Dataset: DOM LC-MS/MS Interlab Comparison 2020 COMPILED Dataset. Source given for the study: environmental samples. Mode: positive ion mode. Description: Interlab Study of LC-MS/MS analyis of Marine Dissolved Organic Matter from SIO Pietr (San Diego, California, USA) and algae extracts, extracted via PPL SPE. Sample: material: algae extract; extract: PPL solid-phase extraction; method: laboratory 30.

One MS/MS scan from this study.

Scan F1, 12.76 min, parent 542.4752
57.070/6% C4H9+
67.054/6% C5H7+
69.070/4% C5H9+
81.069/7% C6H9+
85.101/12% C6H13+
87.043/4%
89.059/50%
95.085/15% C7H11+
97.101/7% C7H13+
99.044/4%
103.913/3%
105.070/4% C8H9+
107.085/5% C8H11+
109.101/19% C8H13+
111.117/4% C8H15+
113.095/7% C7H13O+
121.101/6% C9H13+
123.116/7% C9H15+
125.095/22% C8H13O+
133.085/24%
135.117/6% C10H15+
149.132/5% C11H17+
155.106/57% C9H15O2+
161.132/3%
163.112/3%
177.111/11%
205.194/4% C15H25+
215.178/7% C16H23+
223.203/5%
233.188/4% C16H25O+
251.199/100% C16H27O2+
269.209/29% C16H29O3+
327.199/5%
444.381/17% C29H50NO2+
524.521/3%
525.086/3%
What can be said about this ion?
C32H64NO5+; most likely C32H60O5 as [M+NH4]+. No structure assigned. Confidence 0.96.
